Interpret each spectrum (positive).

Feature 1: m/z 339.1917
add_peak(136.1122, 14) C9H14N+
add_peak(164.1071, 11) C10H14NO+
add_peak(178.1227, 12) C11H16NO+
add_peak(180.1022, 20) C10H14NO2+
add_peak(180.1384, 38) C11H18NO+
add_peak(194.1177, 100) C11H16NO2+
add_peak(196.1333, 11) C11H18NO2+
add_peak(222.1126, 11) C12H16NO3+
add_peak(293.1860, 61) C16H25N2O3+ (loss of CH2O2)
add_peak(295.2016, 16) C16H27N2O3+ (loss of CO2)
Result: Ion C17H27N2O5+, likely [M+H]+ of C17H26N2O5; structure open. Class: Carboxylic acids and derivatives. Eluted at 339 s.

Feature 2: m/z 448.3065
add_peak(76.0400, 54) C2H6NO2+
add_peak(86.0970, 28) C5H12N+
add_peak(159.1169, 22) C12H15+
add_peak(209.1324, 17) C16H17+
add_peak(319.2420, 52) C24H31+
add_peak(337.2526, 94) C24H33O+
add_peak(353.2476, 24) C24H33O2+ (loss of C2H9NO3)
add_peak(355.2633, 49) C24H35O2+ (loss of C2H7NO3)
add_peak(412.2849, 59) C26H38NO3+ (loss of 2 H2O)
add_peak(430.2957, 100) C26H40NO4+ (loss of H2O)
Result: Ion formula C26H42NO5+; adduct and structure open. Class: Steroids and steroid derivatives. Eluted at 341 s.

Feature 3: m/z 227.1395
add_peak(86.0606, 20) C4H8NO+
add_peak(86.0969, 89) C5H12N+
add_peak(114.0552, 10) C5H8NO2+
add_peak(114.0916, 10) C6H12NO+
add_peak(153.1386, 7) C9H17N2+ (loss of C2H2O3)
add_peak(154.1590, 8)
add_peak(181.1334, 12) C10H17N2O+ (loss of CH2O2)
add_peak(182.1539, 12)
add_peak(199.1805, 7)
add_peak(227.1391, 100) precursor
Result: Ion formula C11H19N2O3+; adduct and structure open. Class: Carboxylic acids and derivatives. Eluted at 341 s.

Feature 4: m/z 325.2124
add_peak(86.0970, 12) C5H12N+
add_peak(110.0604, 14) C6H8NO+
add_peak(166.1226, 100) C10H16NO+
add_peak(168.1382, 13) C10H18NO+
add_peak(180.1383, 17) C11H18NO+
add_peak(184.1332, 6) C10H18NO2+
add_peak(194.1176, 15) C11H16NO2+
add_peak(212.1281, 7) C11H18NO3+
add_peak(226.1437, 7) C12H20NO3+ (loss of C5H9NO)
add_peak(325.2123, 23) precursor
Result: Ion formula C17H29N2O4+; adduct and structure open. Class: Carboxylic acids and derivatives. Eluted at 341 s.

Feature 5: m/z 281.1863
add_peak(125.0711, 11) C6H9N2O+
add_peak(151.0865, 3) C8H11N2O+
add_peak(166.1101, 7) C9H14N2O+•
add_peak(167.1179, 65) C9H15N2O+
add_peak(181.1335, 45) C10H17N2O+
add_peak(207.1856, 5) C13H23N2+ (loss of C2H2O3)
add_peak(235.1806, 18) C14H23N2O+ (loss of CH2O2)
add_peak(237.1961, 37) C14H25N2O+ (loss of CO2)
add_peak(263.1755, 21) C15H23N2O2+ (loss of H2O)
add_peak(281.1860, 100) precursor
Result: Ion formula C15H25N2O3+; adduct and structure open. Eluted at 341 s.

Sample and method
Instrument: Q Exactive
Preparation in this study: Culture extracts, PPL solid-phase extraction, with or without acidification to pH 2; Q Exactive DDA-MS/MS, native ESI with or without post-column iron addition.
Medium: iron-free medium
Extract: PPL SPE, not acidified
Run type: medium control
Title: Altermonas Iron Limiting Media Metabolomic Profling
